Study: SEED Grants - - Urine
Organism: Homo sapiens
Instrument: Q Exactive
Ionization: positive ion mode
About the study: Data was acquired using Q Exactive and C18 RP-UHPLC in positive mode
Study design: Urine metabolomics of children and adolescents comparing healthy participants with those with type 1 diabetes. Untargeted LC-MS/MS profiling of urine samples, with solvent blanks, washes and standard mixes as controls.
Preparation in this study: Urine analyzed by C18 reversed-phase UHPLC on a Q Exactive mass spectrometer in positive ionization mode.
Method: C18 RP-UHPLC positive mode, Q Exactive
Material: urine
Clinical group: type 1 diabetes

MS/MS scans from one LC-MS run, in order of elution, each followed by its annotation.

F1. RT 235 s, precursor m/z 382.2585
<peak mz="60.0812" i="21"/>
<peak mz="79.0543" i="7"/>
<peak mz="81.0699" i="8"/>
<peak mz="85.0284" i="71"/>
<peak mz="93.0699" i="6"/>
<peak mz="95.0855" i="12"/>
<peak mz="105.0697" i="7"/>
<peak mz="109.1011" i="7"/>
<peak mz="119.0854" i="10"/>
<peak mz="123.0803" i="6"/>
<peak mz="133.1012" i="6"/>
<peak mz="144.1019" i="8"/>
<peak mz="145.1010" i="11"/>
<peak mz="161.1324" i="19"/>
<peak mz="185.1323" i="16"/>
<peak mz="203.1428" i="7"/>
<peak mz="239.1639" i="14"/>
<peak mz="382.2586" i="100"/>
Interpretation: Level 3: CAR 14:3;O | C21H35NO5 | [M+H]+. The places of the oxygens and of any double bond are not determined.
Assigned peaks: 60.0812 C3H10N+; 79.0543 C6H7+; 81.0699 C6H9+; 85.0284 C4H5O2+; 93.0699 C7H9+; 95.0855 C7H11+; 105.0697 C8H9+; 109.1011 C8H13+; 119.0854 C9H11+; 123.0803 C8H11O+; 133.1012 C10H13+; 144.1019 C7H14NO2+; 145.1010 C11H13+; 161.1324 C12H17+; 185.1323 C14H17+; 203.1428 C14H19O+; 239.1639 C14H23O3+; 382.2586 C21H36NO5+ (precursor)

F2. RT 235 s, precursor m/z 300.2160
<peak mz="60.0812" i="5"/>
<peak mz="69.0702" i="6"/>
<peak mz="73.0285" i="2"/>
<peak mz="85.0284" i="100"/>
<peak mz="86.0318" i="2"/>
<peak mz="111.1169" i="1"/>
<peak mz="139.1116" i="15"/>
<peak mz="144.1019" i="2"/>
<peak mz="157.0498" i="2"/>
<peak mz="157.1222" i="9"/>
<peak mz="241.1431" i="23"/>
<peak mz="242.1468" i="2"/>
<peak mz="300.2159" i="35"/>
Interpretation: Lipid: CAR 9:1 (C16H29NO4, [M+H]+).
Assigned peaks: 60.0812 C3H10N+; 69.0702 C5H9+; 85.0284 C4H5O2+; 139.1116 C9H15O+; 157.1222 C9H17O2+; 241.1431 C13H21O4+ (C3H9N lost); 300.2159 C16H30NO4+ (precursor)

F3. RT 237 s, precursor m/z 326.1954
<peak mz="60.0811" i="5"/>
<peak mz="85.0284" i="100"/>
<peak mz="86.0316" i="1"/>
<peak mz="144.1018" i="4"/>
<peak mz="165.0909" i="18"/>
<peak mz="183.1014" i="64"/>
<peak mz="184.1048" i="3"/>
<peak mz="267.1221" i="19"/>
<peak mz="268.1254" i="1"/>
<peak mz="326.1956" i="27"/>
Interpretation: CAR 10:3;O, C17H27NO5, [M+H]+; acylcarnitine by its class-specific fragments.
Assigned peaks: 60.0811 C3H10N+; 85.0284 C4H5O2+; 165.0909 C10H13O2+; 183.1014 C10H15O3+; 267.1221 C14H19O5+ (C3H9N lost); 326.1956 C17H28NO5+ (precursor)

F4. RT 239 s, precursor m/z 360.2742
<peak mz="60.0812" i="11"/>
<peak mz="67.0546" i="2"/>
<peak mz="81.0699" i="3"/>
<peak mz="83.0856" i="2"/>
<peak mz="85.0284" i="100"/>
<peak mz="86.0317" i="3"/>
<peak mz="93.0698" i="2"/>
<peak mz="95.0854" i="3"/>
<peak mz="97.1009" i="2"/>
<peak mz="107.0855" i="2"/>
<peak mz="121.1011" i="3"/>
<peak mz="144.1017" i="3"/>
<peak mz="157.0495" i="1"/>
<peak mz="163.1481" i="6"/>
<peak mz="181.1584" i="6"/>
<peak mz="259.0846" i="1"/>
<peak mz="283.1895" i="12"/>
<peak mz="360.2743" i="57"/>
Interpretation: Level 3: CAR 12:0;O | C19H37NO5 | [M+H]+. The places of the oxygens and of any double bond are not determined.
Assigned peaks: 60.0812 C3H10N+; 85.0284 C4H5O2+; 163.1481 C12H19+; 181.1584 C12H21O+; 283.1895 C16H27O4+ (C3H11NO lost); 360.2743 C19H38NO5+ (precursor)

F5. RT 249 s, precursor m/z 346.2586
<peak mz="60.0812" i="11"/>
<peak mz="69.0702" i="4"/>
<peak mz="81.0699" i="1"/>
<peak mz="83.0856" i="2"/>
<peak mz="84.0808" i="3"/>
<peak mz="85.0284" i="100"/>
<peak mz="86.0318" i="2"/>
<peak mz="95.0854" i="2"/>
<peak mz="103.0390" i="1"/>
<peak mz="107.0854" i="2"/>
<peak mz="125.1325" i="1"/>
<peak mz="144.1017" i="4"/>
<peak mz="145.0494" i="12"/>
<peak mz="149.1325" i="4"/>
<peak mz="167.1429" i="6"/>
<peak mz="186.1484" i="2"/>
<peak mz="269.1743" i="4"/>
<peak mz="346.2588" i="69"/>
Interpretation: Lipid: CAR 11:0;O (C18H35NO5, [M+H]+). Only the carbons, unsaturation and extra oxygens of the chain are known.
Assigned peaks: 60.0812 C3H10N+; 85.0284 C4H5O2+; 144.1017 C7H14NO2+; 145.0494 C6H9O4+; 167.1429 C11H19O+; 269.1743 C15H25O4+ (C3H11NO lost); 346.2588 C18H36NO5+ (precursor)

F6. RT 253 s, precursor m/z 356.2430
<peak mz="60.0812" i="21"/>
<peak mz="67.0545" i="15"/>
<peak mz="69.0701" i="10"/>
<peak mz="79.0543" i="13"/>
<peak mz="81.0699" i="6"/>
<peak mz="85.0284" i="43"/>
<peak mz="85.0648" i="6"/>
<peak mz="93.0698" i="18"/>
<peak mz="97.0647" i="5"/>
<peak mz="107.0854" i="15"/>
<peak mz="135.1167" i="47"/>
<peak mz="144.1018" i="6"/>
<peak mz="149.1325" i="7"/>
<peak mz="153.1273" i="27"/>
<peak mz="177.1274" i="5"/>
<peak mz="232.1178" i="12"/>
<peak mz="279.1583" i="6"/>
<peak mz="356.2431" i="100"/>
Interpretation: Fragments are those of a acylcarnitine. Mass fits CAR 12:2;O, C19H33NO5, as [M+H]+. The places of the oxygens and of any double bond are not determined.
Assigned peaks: 60.0812 C3H10N+; 67.0545 C5H7+; 69.0701 C5H9+; 79.0543 C6H7+; 81.0699 C6H9+; 85.0284 C4H5O2+; 85.0648 C5H9O+; 93.0698 C7H9+; 97.0647 C6H9O+; 107.0854 C8H11+; 135.1167 C10H15+; 144.1018 C7H14NO2+; 149.1325 C11H17+; 153.1273 C10H17O+; 177.1274 C12H17O+; 232.1178 C10H18NO5+; 279.1583 C16H23O4+ (C3H11NO lost); 356.2431 C19H34NO5+ (precursor)

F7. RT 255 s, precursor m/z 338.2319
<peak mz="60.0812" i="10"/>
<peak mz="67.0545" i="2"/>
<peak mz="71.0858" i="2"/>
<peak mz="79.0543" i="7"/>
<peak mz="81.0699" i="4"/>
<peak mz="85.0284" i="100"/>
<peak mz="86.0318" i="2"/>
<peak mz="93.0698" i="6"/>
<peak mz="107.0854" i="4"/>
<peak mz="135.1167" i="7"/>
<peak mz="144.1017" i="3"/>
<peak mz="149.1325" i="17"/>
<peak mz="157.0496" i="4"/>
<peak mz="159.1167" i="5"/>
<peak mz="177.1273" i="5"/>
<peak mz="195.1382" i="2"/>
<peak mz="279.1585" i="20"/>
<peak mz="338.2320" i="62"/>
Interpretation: [M+H]+ of CAR 12:3, C19H31NO4 (rule-based lipid annotation).
Assigned peaks: 60.0812 C3H10N+; 79.0543 C6H7+; 81.0699 C6H9+; 85.0284 C4H5O2+; 93.0698 C7H9+; 135.1167 C10H15+; 149.1325 C11H17+; 159.1167 C12H15+; 177.1273 C12H17O+; 279.1585 C16H23O4+ (C3H9N lost); 338.2320 C19H32NO4+ (precursor)

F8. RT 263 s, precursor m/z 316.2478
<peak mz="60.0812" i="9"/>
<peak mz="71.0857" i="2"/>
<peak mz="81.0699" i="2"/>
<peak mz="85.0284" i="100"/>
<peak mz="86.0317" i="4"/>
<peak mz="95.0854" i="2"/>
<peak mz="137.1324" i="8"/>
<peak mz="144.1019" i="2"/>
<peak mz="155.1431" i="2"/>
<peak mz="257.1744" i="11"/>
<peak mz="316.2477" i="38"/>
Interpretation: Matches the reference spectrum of CAR 10:0: C17H33NO4, ion [M+H]+. Branching and the place of the chain on the backbone are not determined.
Assigned peaks: 60.0812 C3H10N+; 71.0857 C5H11+; 81.0699 C6H9+; 85.0284 C4H5O2+; 95.0854 C7H11+; 144.1019 C7H14NO2+; 155.1431 C10H19O+; 257.1744 C14H25O4+ (C3H9N lost); 316.2477 C17H34NO4+ (precursor)

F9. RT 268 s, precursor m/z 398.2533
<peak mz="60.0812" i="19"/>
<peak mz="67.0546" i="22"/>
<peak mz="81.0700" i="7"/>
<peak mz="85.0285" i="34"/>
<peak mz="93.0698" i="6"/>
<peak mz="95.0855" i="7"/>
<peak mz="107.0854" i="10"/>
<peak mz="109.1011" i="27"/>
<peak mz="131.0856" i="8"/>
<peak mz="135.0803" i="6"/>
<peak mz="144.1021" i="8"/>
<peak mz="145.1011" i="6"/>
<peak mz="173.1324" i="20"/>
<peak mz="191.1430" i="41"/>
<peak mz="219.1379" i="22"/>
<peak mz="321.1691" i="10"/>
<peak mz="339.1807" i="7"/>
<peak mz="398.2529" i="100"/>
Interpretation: CAR 14:3;O2, C21H35NO6, [M+H]+; acylcarnitine by its class-specific fragments. The places of the oxygens and of any double bond are not determined.
Assigned peaks: 60.0812 C3H10N+; 67.0546 C5H7+; 81.0700 C6H9+; 85.0285 C4H5O2+; 93.0698 C7H9+; 95.0855 C7H11+; 107.0854 C8H11+; 109.1011 C8H13+; 131.0856 C10H11+; 135.0803 C9H11O+; 144.1021 C7H14NO2+; 145.1011 C11H13+; 173.1324 C13H17+; 191.1430 C13H19O+; 219.1379 C14H19O2+; 321.1691 C18H25O5+ (C3H11NO lost); 339.1807 C18H27O6+ (C3H9N lost); 398.2529 C21H36NO6+ (precursor)

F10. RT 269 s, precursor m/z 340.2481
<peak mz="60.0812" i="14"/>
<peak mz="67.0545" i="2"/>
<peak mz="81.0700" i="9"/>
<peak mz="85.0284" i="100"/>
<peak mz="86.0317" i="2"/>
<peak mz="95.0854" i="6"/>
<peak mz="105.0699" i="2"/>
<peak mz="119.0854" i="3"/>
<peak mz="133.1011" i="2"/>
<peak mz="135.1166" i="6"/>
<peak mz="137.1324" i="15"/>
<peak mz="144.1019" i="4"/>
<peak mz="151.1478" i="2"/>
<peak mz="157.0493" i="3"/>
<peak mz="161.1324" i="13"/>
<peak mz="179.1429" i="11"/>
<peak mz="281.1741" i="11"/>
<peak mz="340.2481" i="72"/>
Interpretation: Fragments are those of a acylcarnitine. Mass fits CAR 12:2, C19H33NO4, as [M+H]+. Double-bond position and branching are not determined.
Assigned peaks: 60.0812 C3H10N+; 81.0700 C6H9+; 85.0284 C4H5O2+; 95.0854 C7H11+; 135.1166 C10H15+; 137.1324 C10H17+; 161.1324 C12H17+; 179.1429 C12H19O+; 281.1741 C16H25O4+ (C3H9N lost); 340.2481 C19H34NO4+ (precursor)

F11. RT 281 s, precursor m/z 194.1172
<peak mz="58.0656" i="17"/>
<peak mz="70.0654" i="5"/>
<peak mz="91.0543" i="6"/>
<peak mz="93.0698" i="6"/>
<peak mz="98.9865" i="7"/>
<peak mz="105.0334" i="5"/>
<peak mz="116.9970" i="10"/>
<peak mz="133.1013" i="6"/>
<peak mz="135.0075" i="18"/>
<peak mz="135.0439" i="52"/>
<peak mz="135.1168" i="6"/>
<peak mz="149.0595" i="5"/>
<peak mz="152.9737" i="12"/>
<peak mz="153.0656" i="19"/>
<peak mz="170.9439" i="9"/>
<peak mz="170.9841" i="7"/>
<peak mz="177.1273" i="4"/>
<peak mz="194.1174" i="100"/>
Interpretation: Ion formula C11H16NO2+; adduct and structure open. Confidence 0.96.
Assigned peaks: 58.0656 C3H8N+; 70.0654 C4H8N+; 91.0543 C7H7+; 93.0698 C7H9+; 105.0334 C7H5O+ (C4H11NO lost); 133.1013 C10H13+ (CH3NO2 lost); 135.0439 C8H7O2+ (C3H9N lost); 135.1168 C10H15+ (CHNO2 lost); 149.0595 C9H9O2+ (C2H7N lost); 194.1174 C11H16NO2+ (precursor)

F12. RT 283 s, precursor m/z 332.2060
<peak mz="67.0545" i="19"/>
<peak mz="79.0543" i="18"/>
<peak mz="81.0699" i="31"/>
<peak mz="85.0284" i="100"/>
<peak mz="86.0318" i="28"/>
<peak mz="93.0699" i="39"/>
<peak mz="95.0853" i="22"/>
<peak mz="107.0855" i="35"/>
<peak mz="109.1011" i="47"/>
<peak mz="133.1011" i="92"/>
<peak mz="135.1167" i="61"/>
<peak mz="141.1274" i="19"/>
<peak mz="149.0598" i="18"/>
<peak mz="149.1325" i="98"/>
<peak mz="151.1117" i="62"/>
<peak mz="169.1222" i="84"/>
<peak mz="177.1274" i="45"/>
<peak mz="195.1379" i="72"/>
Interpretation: Level 3: CAR 9:1;O2 | C16H29NO6 | [M+H]+.
Assigned peaks: 67.0545 C5H7+; 79.0543 C6H7+; 81.0699 C6H9+; 85.0284 C4H5O2+; 93.0699 C7H9+; 95.0853 C7H11+; 107.0855 C8H11+; 109.1011 C8H13+; 133.1011 C10H13+; 135.1167 C10H15+; 141.1274 C9H17O+; 149.0598 C9H9O2+; 149.1325 C11H17+; 151.1117 C10H15O+; 169.1222 C10H17O2+; 177.1274 C12H17O+; 195.1379 C12H19O2+

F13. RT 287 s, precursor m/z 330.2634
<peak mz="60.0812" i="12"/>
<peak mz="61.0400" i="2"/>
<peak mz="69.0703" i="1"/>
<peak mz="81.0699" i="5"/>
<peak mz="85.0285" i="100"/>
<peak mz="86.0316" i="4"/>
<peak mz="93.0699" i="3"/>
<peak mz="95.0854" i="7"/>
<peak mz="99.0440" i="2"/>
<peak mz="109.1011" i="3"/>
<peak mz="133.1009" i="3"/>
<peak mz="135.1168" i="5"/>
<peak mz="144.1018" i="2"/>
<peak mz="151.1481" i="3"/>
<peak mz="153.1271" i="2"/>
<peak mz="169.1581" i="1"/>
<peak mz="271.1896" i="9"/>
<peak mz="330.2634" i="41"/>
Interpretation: [M+H]+ of CAR 11:0, C18H35NO4 (rule-based lipid annotation).
Assigned peaks: 60.0812 C3H10N+; 81.0699 C6H9+; 85.0285 C4H5O2+; 95.0854 C7H11+; 135.1168 C10H15+; 271.1896 C15H27O4+ (C3H9N lost); 330.2634 C18H36NO4+ (precursor)

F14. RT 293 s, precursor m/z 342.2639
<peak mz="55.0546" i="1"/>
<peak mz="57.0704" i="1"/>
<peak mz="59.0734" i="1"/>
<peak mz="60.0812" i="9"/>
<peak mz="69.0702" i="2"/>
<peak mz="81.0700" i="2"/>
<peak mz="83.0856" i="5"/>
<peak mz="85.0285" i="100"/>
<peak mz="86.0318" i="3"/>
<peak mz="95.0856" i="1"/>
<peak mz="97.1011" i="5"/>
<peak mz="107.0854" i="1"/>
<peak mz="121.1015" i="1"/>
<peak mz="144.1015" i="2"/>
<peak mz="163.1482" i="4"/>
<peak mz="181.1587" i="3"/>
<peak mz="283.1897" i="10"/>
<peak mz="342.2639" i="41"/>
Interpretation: acylcarnitine; CAR 12:1; C19H35NO4; [M+H]+. Double-bond position and branching are not determined.
Assigned peaks: 60.0812 C3H10N+; 83.0856 C6H11+; 85.0285 C4H5O2+; 97.1011 C7H13+; 283.1897 C16H27O4+ (C3H9N lost); 342.2639 C19H36NO4+ (precursor)

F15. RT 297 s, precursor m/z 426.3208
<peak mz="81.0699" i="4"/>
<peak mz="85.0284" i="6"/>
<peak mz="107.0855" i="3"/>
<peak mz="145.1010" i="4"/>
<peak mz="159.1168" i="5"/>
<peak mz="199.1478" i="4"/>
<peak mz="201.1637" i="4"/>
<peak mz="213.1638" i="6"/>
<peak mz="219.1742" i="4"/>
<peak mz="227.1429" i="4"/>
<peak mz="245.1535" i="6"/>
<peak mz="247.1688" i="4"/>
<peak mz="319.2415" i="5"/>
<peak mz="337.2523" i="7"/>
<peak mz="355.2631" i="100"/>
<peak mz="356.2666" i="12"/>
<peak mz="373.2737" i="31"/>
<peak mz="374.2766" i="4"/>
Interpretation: cholic acid, C24H40O5, [M+NH4]+, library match (level 2). SMILES CC(CCC(=O)O)C1CCC2C3C(O)CC4CC(O)CCC4(C)C3CC(O)C12C A positional isomer or stereoisomer could give the same spectrum.
Assigned peaks: 81.0699 C6H9+; 107.0855 C8H11+; 145.1010 C11H13+; 159.1168 C12H15+; 199.1478 C15H19+; 201.1637 C15H21+; 213.1638 C16H21+; 227.1429 C16H19O+; 337.2523 C24H33O+ (H11NO4 lost); 355.2631 C24H35O2+ (H9NO3 lost); 373.2737 C24H37O3+ (2 H2O + NH3 lost)

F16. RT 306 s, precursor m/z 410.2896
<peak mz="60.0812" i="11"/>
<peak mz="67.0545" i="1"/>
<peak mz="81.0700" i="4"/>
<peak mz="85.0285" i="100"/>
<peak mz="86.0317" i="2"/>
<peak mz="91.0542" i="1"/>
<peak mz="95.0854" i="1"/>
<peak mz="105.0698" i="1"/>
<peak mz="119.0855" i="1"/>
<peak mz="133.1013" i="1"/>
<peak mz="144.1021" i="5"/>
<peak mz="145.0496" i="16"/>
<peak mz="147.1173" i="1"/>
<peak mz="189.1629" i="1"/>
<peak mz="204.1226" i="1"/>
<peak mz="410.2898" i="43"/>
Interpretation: Level 3: CAR 16:3;O | C23H39NO5 | [M+H]+. Only the carbons, unsaturation and extra oxygens of the chain are known.
Assigned peaks: 60.0812 C3H10N+; 85.0285 C4H5O2+; 144.1021 C7H14NO2+; 145.0496 C6H9O4+; 410.2898 C23H40NO5+ (precursor)

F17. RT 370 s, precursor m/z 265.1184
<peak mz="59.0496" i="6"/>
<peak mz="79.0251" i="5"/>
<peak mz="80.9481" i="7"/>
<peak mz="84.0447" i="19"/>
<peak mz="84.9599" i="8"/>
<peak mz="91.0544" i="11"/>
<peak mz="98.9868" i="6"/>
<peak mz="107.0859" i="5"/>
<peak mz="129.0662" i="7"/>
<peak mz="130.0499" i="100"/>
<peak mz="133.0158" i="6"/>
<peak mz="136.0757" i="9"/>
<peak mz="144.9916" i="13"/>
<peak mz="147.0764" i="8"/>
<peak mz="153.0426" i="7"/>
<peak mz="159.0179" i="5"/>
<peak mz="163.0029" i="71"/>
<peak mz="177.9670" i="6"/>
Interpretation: Phenylacetylglutamine, NC(=O)CCC(NC(=O)Cc1ccccc1)C(=O)O; C13H16N2O4, [M+H]+. No standard was run. Class: Carboxylic acids and derivatives. Confidence 0.91.
Ranked candidates for C13H16N2O4 [M+H]+: Phenylacetylglutamine, NC(=O)CCC(NC(=O)Cc1ccccc1)C(=O)O, p=0.91; none of these, p=0.09
Assigned peaks: 59.0496 C3H7O+; 84.0447 C4H6NO+; 91.0544 C7H7+ benzyl/tropylium; 107.0859 C8H11+; 129.0662 C5H9N2O2+; 130.0499 C5H8NO3+ from *C(CCC(N)=O)C(=O)O; 136.0757 C8H10NO+ from *NC(=O)Cc1ccccc1; 147.0764 C5H11N2O3+ from *NC(CCC(N)=O)C(=O)O

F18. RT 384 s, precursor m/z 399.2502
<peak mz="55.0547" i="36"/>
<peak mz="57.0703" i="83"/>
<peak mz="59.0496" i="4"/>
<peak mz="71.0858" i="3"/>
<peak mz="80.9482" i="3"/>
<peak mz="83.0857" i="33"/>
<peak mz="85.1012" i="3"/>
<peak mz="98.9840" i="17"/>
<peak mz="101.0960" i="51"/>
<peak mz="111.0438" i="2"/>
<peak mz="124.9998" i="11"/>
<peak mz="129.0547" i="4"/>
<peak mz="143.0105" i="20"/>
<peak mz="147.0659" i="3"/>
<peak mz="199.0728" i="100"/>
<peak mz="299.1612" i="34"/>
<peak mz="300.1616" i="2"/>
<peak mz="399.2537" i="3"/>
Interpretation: Tri(butoxyethyl)phosphate, CCCCOCCOP(=O)(OCCOCCCC)OCCOCCCC; C18H39O7P, [M+H]+. No standard was run. Class: Organic phosphoric acids and derivatives. Confidence 0.97.
Ranked candidates for C18H39O7P [M+H]+: Tri(butoxyethyl)phosphate, CCCCOCCOP(=O)(OCCOCCCC)OCCOCCCC, p=0.97; none of these, p=0.03
Assigned peaks: 55.0547 C4H7+; 57.0703 C4H9+ from *CCCC; 83.0857 C6H11+; 98.9840 H4O4P+; 101.0960 C6H13O+ from *CCOCCCC; 124.9998 C2H6O4P+; 129.0547 C6H9O3+; 143.0105 C2H8O5P+; 199.0728 C6H16O5P+; 299.1612 C12H28O6P+ from *OP(=O)(OCCOCCCC)OCCOCCCC; 399.2537 C18H40O7P+ (precursor)

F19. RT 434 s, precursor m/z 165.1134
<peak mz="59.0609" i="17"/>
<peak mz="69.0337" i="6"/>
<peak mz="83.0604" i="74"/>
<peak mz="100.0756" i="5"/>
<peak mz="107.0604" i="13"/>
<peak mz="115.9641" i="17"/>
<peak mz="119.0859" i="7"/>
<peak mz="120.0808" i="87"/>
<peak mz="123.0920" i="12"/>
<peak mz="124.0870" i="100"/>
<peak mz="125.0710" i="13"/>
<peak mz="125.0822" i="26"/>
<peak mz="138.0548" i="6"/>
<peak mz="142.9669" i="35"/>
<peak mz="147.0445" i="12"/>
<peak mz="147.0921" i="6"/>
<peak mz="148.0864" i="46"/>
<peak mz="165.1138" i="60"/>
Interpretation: Ion formula C8H13N4+; adduct and structure open. Confidence 0.94.
Assigned peaks: 59.0609 C2H7N2+; 83.0604 C4H7N2+ (C4H6N2 lost); 107.0604 C6H7N2+ (C2H6N2 lost); 123.0920 C7H11N2+ (CH2N2 lost); 124.0870 C6H10N3+ (C2H3N lost); 125.0822 C5H9N4+ (C3H4 lost); 148.0864 C8H10N3+ (NH3 lost); 165.1138 C8H13N4+ (precursor)

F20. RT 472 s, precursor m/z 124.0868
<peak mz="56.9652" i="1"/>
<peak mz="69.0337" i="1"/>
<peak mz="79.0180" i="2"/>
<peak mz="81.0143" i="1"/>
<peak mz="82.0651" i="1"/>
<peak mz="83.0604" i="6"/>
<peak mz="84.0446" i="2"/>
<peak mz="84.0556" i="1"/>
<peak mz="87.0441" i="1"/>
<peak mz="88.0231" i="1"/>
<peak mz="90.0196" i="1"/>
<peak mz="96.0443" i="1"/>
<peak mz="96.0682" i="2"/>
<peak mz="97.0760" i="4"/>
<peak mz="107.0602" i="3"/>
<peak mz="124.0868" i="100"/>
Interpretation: Ion formula C6H10N3+; adduct and structure open. Confidence 1.00.
Assigned peaks: 82.0651 C5H8N+ (CH2N2 lost); 83.0604 C4H7N2+ (C2H3N lost); 84.0556 C3H6N3+ (C3H4 lost); 97.0760 C5H9N2+ (HCN lost); 107.0602 C6H7N2+ (NH3 lost); 124.0868 C6H10N3+ (precursor)

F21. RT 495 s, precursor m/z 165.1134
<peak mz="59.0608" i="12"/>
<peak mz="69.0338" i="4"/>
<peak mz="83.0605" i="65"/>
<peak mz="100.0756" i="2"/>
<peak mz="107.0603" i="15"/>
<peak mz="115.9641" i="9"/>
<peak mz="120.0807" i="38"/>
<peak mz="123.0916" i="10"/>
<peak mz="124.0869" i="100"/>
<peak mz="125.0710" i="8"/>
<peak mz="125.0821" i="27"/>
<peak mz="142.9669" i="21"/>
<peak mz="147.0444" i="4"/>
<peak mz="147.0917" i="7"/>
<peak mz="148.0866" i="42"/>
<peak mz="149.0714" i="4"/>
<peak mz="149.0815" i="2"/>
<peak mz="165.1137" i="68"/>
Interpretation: Ion formula C8H13N4+; adduct and structure open. Confidence 0.94.
Assigned peaks: 59.0608 C2H7N2+; 83.0605 C4H7N2+ (C4H6N2 lost); 107.0603 C6H7N2+ (C2H6N2 lost); 123.0916 C7H11N2+ (CH2N2 lost); 124.0869 C6H10N3+ (C2H3N lost); 125.0821 C5H9N4+ (C3H4 lost); 148.0866 C8H10N3+ (NH3 lost); 165.1137 C8H13N4+ (precursor)

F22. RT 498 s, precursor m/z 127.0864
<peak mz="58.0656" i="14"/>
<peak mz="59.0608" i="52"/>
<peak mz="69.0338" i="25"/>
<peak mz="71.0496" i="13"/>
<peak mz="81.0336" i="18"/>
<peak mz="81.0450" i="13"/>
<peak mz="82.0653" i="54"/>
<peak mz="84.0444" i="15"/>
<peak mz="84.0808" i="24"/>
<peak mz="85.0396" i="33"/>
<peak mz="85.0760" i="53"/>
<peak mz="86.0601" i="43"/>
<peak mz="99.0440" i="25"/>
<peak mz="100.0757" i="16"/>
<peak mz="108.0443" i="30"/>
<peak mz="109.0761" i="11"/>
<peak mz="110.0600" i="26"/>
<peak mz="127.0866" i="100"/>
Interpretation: Ion formula C6H11N2O+; adduct and structure open. Confidence 0.99.
Assigned peaks: 58.0656 C3H8N+ (C3H3NO lost); 59.0608 C2H7N2+ (C4H4O lost); 69.0338 C4H5O+ (C2H6N2 lost); 71.0496 C4H7O+ (C2H4N2 lost); 81.0336 C5H5O+ (CH6N2 lost); 81.0450 C4H5N2+ (C2H6O lost); 82.0653 C5H8N+ (CH3NO lost); 84.0444 C4H6NO+ (C2H5N lost); 84.0808 C5H10N+ (HNCO lost); 85.0396 C3H5N2O+ (C3H6 lost); 85.0760 C4H9N2+ (C2H2O lost); 86.0601 C4H8NO+ (C2H3N lost); 100.0757 C5H10NO+ (HCN lost); 109.0761 C6H9N2+ (H2O lost); 110.0600 C6H8NO+ (NH3 lost); 127.0866 C6H11N2O+ (precursor)

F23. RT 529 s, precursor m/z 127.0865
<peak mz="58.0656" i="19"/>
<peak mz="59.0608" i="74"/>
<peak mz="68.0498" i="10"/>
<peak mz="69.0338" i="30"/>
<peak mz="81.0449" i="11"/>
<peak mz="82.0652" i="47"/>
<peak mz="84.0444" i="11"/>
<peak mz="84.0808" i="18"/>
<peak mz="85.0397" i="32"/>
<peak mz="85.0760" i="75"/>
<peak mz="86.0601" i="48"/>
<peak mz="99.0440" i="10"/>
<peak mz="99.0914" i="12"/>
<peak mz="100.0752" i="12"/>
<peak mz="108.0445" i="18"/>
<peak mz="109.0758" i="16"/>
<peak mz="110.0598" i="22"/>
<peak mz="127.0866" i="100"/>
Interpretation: Ion formula C6H11N2O+; adduct and structure open. Confidence 0.99.
Assigned peaks: 58.0656 C3H8N+ (C3H3NO lost); 59.0608 C2H7N2+ (C4H4O lost); 68.0498 C4H6N+ (C2H5NO lost); 69.0338 C4H5O+ (C2H6N2 lost); 81.0449 C4H5N2+ (C2H6O lost); 82.0652 C5H8N+ (CH3NO lost); 84.0444 C4H6NO+ (C2H5N lost); 84.0808 C5H10N+ (HNCO lost); 85.0397 C3H5N2O+ (C3H6 lost); 85.0760 C4H9N2+ (C2H2O lost); 86.0601 C4H8NO+ (C2H3N lost); 99.0914 C5H11N2+ (CO lost); 100.0752 C5H10NO+ (HCN lost); 109.0758 C6H9N2+ (H2O lost); 110.0598 C6H8NO+ (NH3 lost); 127.0866 C6H11N2O+ (precursor)

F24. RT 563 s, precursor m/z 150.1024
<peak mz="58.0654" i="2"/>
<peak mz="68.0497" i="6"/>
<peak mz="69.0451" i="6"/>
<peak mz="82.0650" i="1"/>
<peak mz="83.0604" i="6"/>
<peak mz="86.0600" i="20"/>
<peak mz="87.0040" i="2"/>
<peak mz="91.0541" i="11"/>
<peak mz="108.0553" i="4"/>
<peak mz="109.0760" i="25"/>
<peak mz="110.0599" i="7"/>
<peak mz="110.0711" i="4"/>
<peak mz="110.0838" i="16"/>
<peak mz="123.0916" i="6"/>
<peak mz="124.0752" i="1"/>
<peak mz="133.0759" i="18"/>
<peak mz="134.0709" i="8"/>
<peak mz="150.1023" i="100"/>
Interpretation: Ion formula C8H12N3+; adduct and structure open. Confidence 0.99.
Assigned peaks: 58.0654 C3H8N+ (C5H4N2 lost); 68.0497 C4H6N+ (C4H6N2 lost); 69.0451 C3H5N2+ (C5H7N lost); 82.0650 C5H8N+ (C3H4N2 lost); 83.0604 C4H7N2+ (C4H5N lost); 91.0541 C7H7+ (CH5N3 lost); 108.0553 C5H6N3+ (C3H6 lost); 109.0760 C6H9N2+ (C2H3N lost); 110.0711 C5H8N3+ (C3H4 lost); 123.0916 C7H11N2+ (HCN lost); 133.0759 C8H9N2+ (NH3 lost); 134.0709 C7H8N3+ (CH4 lost); 150.1023 C8H12N3+ (precursor)

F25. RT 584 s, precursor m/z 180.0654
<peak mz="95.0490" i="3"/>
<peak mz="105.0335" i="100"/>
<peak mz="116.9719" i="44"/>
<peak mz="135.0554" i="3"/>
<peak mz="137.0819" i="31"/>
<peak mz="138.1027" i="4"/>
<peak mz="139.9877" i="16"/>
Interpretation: Ion formula C9H10NO3+; adduct and structure open. Confidence 1.00.
Assigned peaks: 105.0335 C7H5O+ (C2H5NO2 lost)

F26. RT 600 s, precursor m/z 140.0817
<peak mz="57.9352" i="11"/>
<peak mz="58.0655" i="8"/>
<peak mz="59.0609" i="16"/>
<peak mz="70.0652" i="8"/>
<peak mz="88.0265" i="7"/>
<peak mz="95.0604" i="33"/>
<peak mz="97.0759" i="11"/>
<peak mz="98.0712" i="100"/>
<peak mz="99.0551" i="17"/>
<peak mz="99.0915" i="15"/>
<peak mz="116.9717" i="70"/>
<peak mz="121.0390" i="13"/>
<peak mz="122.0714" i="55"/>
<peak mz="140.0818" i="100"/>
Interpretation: Likely formula C6H9N3O ([M+H]+, ion C6H10N3O+). Confidence 0.97.
Assigned peaks: 58.0655 C3H8N+ (C3H2N2O lost); 59.0609 C2H7N2+ (C4H3NO lost); 70.0652 C4H8N+ (C2H2N2O lost); 95.0604 C5H7N2+ (CH3NO lost); 97.0759 C5H9N2+ (HNCO lost); 98.0712 C4H8N3+ (C2H2O lost); 99.0551 C4H7N2O+ (C2H3N lost); 122.0714 C6H8N3+ (H2O lost); 140.0818 C6H10N3O+ (precursor)

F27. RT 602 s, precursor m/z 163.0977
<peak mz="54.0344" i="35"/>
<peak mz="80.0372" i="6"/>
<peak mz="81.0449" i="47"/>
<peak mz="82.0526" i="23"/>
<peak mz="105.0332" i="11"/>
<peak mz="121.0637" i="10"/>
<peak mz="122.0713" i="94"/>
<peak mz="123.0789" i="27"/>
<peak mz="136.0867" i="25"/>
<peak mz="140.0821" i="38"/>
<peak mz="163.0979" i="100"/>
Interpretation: Ion formula C8H11N4+; adduct and structure open. Confidence 1.00.
Assigned peaks: 54.0344 C3H4N+; 81.0449 C4H5N2+ (C4H6N2 lost); 121.0637 C6H7N3+•; 122.0713 C6H8N3+ (C2H3N lost); 123.0789 C6H9N3+•; 136.0867 C7H10N3+ (HCN lost); 163.0979 C8H11N4+ (precursor)

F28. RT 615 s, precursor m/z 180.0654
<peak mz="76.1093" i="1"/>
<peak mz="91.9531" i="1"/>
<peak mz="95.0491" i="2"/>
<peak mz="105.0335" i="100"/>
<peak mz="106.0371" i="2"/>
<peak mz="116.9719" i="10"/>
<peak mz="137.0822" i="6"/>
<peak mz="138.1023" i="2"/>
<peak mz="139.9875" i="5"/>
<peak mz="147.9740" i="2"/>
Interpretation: Ion formula C9H10NO3+; adduct and structure open. Confidence 1.00.
Assigned peaks: 105.0335 C7H5O+ (C2H5NO2 lost)

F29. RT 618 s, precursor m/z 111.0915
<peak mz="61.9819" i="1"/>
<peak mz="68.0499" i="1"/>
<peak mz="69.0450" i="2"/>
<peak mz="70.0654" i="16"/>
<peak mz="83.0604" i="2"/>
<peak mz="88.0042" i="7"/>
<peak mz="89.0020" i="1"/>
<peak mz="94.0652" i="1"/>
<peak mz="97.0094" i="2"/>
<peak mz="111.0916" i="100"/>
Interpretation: Ion formula C6H11N2+; adduct and structure open. Confidence 1.00.
Assigned peaks: 68.0499 C4H6N+ (C2H5N lost); 69.0450 C3H5N2+ (C3H6 lost); 70.0654 C4H8N+ (C2H3N lost); 83.0604 C4H7N2+ (C2H4 lost); 94.0652 C6H8N+ (NH3 lost); 111.0916 C6H11N2+ (precursor)
